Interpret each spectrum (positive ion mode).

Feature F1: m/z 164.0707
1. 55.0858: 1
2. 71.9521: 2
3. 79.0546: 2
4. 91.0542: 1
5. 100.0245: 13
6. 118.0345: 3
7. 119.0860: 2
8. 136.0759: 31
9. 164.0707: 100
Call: Ion formula C9H10NO2+; adduct and structure open. tR 2.3 min.
Annotated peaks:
  79.0546 C6H7+ (C3H3NO2 lost)
  91.0542 C7H7+ (C2H3NO2 lost)
  136.0759 C8H10NO+ (CO lost)
  164.0707 precursor

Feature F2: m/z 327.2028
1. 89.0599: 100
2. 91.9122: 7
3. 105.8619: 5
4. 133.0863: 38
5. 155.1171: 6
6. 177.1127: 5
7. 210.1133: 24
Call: heptaethylene glycol, OCCOCCOCCOCCOCCOCCOCCO; C14H30O8, [M+H]+. No standard was run. Class: Organooxygen compounds. tR 2.3 min.
Possible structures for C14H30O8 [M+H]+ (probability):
  heptaethylene glycol, OCCOCCOCCOCCOCCOCCOCCO: 0.96
  not listed: 0.04
Annotated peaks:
  89.0599 C4H9O2+ (piece *CCOCCO)
  133.0863 C6H13O3+ (piece *CCOCCOCCO)
  177.1127 C8H17O4+ (piece *CCOCCOCCOCCO)

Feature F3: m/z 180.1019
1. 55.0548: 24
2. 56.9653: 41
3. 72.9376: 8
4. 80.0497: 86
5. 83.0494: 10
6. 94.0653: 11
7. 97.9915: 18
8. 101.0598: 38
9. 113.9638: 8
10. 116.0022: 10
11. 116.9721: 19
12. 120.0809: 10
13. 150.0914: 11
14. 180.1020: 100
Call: Ion formula C10H14NO2+; adduct and structure open. tR 2.3 min.
Possible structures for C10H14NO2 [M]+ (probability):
  carboxybutylpyridinium, O=C(O)CCCC[n+]1ccccc1: 0.29
  not listed: 0.71
Annotated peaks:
  55.0548 C4H7+ (C6H7NO2 lost)
  80.0497 C5H6N+ (C5H8O2 lost)
  83.0494 C5H7O+ (C5H7NO lost)
  94.0653 C6H8N+ (C4H6O2 lost)
  101.0598 C5H9O2+ (C5H5N lost)
  120.0809 C8H10N+ (C2H4O2 lost)
  150.0914 C9H12NO+ (CH2O lost)
  180.1020 precursor

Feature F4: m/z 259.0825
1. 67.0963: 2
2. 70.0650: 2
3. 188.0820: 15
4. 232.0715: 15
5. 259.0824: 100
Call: Likely formula C12H10N4O3 ([M+H]+, ion C12H11N4O3+). tR 2.4 min.
Possible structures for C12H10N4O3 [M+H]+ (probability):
  8-methoxy-7-methyl-1H-benzo[g]pteridine-2,4-dione, COc1cc2nc3[nH]c(=O)[nH]c(=O)c3nc2cc1C: 0.08
  Cc1cc2[nH]c3nc(=O)[nH]c(=O)c-3nc2c(O)c1C (in silico): 0.03
  not listed: 0.89
Annotated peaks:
  188.0820 C10H10N3O+ (C2HNO2 lost)
  232.0715 C11H10N3O3+ (HCN lost)
  259.0824 precursor

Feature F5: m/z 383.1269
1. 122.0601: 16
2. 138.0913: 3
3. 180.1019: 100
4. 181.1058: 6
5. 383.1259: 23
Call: Unassigned. tR 2.4 min.

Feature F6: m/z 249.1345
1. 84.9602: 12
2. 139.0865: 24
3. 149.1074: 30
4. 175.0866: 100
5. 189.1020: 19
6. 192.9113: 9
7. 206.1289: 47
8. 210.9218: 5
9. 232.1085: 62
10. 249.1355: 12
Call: Ion formula probably C12H17N4O2+. tR 2.4 min.
Annotated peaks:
  139.0865 C7H11N2O+ (C5H6N2O lost)
  149.1074 C9H13N2+ (C3H4N2O2 lost)
  175.0866 C10H11N2O+ (C2H6N2O lost)
  189.1020 C11H13N2O+ (CH4N2O lost)
  206.1289 C11H16N3O+ (HNCO lost)
  232.1085 C12H14N3O2+ (NH3 lost)
  249.1355 precursor

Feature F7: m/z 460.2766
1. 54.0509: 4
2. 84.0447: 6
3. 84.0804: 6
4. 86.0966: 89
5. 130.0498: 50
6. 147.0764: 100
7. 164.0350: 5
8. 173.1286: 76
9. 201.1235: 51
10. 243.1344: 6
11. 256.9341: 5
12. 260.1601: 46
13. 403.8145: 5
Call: Likely formula C20H37N5O7 ([M+H]+, ion C20H38N5O7+). tR 2.4 min.
Annotated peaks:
  84.0447 C4H6NO+
  84.0804 C5H10N+
  86.0966 C5H12N+
  130.0498 C5H8NO3+
  147.0764 C5H11N2O3+
  164.0350 C8H6NO3+
  173.1286 C8H17N2O2+
  201.1235 C9H17N2O3+
  243.1344 C11H19N2O4+
  260.1601 C11H22N3O4+

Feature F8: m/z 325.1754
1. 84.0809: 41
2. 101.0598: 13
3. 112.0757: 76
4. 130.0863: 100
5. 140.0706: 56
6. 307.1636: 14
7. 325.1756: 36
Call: Ion formula probably C16H25N2O5+. tR 2.4 min.
Annotated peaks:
  84.0809 C5H10N+
  101.0598 C5H9O2+
  112.0757 C6H10NO+
  130.0863 C6H12NO2+ (C10H13NO3 lost)
  140.0706 C7H10NO2+ (C9H15NO3 lost)
  325.1756 precursor

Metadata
Source: Rattus norvegicus
Acquired on: Q Exactive
Preparation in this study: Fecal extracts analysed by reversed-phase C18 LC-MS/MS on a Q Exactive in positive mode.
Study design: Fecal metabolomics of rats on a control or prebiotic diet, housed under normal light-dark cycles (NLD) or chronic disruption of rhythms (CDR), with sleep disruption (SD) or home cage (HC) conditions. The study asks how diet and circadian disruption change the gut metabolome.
Material: feces
Treatment: control diet
Setting: normal light-dark cycle
Title: ONR Primary - Rat - fecal
Keywords: ONR, Stool, metabolomics, sleep, GNPS
